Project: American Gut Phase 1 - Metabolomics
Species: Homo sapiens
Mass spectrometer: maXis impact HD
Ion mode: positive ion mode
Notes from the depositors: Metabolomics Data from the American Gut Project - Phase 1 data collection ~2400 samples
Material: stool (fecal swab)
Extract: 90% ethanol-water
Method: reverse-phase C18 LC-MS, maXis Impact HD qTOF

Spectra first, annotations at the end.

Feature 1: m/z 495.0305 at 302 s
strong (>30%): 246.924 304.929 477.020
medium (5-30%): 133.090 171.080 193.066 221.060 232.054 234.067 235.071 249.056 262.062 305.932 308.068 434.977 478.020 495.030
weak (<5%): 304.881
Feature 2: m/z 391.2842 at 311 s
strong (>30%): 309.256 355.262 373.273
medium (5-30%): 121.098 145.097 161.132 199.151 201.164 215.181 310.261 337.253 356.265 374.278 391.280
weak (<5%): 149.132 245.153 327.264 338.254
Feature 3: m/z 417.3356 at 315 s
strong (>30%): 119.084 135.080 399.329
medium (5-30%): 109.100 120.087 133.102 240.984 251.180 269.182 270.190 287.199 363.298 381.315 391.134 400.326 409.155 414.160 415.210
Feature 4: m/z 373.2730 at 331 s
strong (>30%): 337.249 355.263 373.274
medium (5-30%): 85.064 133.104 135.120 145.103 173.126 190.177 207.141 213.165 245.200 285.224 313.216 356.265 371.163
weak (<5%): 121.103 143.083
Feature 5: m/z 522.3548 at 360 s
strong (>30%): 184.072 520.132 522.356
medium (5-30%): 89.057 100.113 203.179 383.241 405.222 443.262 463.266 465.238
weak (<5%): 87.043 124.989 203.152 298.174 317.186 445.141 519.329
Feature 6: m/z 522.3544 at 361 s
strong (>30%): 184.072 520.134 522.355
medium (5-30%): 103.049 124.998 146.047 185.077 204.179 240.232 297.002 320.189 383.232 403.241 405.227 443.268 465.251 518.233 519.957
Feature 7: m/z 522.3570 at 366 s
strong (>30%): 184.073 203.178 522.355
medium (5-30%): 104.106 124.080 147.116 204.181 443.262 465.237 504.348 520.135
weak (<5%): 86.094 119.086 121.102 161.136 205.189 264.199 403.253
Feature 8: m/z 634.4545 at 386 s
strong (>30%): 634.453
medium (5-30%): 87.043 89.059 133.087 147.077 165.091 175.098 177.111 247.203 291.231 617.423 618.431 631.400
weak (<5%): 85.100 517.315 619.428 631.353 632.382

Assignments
1 (495.0305): Formula only (level 4): ion C17H14BrF2N8O3+; adduct uncertain.
Assigned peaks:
m/z 246.924 C5HBrFN4O2+
m/z 477.020 C17H12BrF2N8O2+ loss of H2O
m/z 495.030 C17H14BrF2N8O3+ precursor
2 (391.2842): C24H38O4, [M+H]+: 12-Ketolithocholic acid or an isomer (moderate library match). CC(CCC(=O)O)C1CCC2C3CCC4CC(O)CCC4(C)C3CC(=O)C12C.
Assigned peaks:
m/z 149.132 C11H17+
m/z 161.132 C12H17+
m/z 201.164 C15H21+ loss of C9H18O4
m/z 245.153 C16H21O2+ loss of C8H18O2
m/z 309.256 C23H33+ loss of CH6O4
m/z 337.253 C24H33O+ loss of 3 H2O
m/z 355.262 C24H35O2+ loss of 2 H2O
m/z 373.273 C24H37O3+ loss of H2O
m/z 391.280 C24H39O4+ precursor
3 (417.3356): The ion is C27H45O3+.
Assigned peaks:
m/z 109.100 C8H13+
m/z 119.084 C9H11+
m/z 135.080 C9H11O+
m/z 287.199 C19H27O2+ loss of C8H18O
m/z 381.315 C27H41O+ loss of 2 H2O
Candidates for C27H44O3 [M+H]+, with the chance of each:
Calcitriol, C=C1C(=CC=C2CCCC3(C)C2CCC3C(C)CCCC(C)(C)O)CC(O)CC1O, p=25%
Secalciferol, C=C1CCC(O)CC1=CC=C1CCCC2(C)C1CCC2C(C)CCC(O)C(C)(C)O, p=22%
20S,23-dihydroxycholecalciferol, C=C1CCC(O)CC1=CC=C1CCCC2(C)C1CCC2C(C)(O)CC(O)CC(C)C, p=18%
Tacalcitol, C=C1C(=CC=C2CCCC3(C)C2CCC3C(C)CCC(O)C(C)C)CC(O)CC1O, p=12%
not listed, p=23%
4 (373.2730): The ion is C24H37O3+. Likely class: Steroids and steroid derivatives. (p = 1.00).
Assigned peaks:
m/z 85.064 C5H9O+
m/z 313.216 C21H29O2+ loss of C3H8O
m/z 337.249 C24H33O+ loss of 2 H2O
m/z 355.263 C24H35O2+ loss of H2O
m/z 373.274 C24H37O3+ precursor
Candidates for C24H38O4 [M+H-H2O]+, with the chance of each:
12-Ketolithocholic acid, CC(CCC(=O)O)C1CCC2C3CCC4CC(O)CCC4(C)C3CC(=O)C12C, p=7%
3beta,6beta-Dihydroxychol-4-en-24-oic Acid, CC(CCC(=O)O)C1CCC2C3CC(O)C4=CC(O)CCC4(C)C3CCC12C, p=5%
not listed, p=88%
5 (522.3548): The ion is C26H53NO7P+. Likely class: Glycerophospholipids.
Assigned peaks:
m/z 100.113 C6H14N+
m/z 184.072 C5H15NO4P+
m/z 203.179 C15H23+
m/z 522.356 C26H53NO7P+ precursor
6 (522.3544): The ion is C26H53NO7P+. Likely class: Glycerophospholipids. (p = 0.95).
Assigned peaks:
m/z 184.072 C5H15NO4P+
m/z 240.232 C15H30NO+
m/z 522.355 C26H53NO7P+ precursor
7 (522.3570): Fragments are those of a lysophosphatidylcholine. Mass fits LPC 18:1, C26H52NO7P, as [M+H]+. The chain is known only by its carbons and double bonds.
Assigned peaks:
m/z 104.106 C5H14NO+
m/z 147.116 C11H15+
m/z 184.073 C5H15NO4P+
m/z 203.178 C15H23+
m/z 522.355 C26H53NO7P+ precursor
8 (634.4545): The ion is C33H64NO10+. Likely class: Phenol ethers. (p = 0.93).
Assigned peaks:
m/z 85.100 C6H13+
m/z 87.043 C4H7O2+
m/z 89.059 C4H9O2+
m/z 165.091 C10H13O2+
m/z 175.098 C11H13NO+•
m/z 247.203 C17H27O+
m/z 291.231 C19H31O2+
m/z 617.423 C33H61O10+ loss of NH3
m/z 634.453 C33H64NO10+ precursor
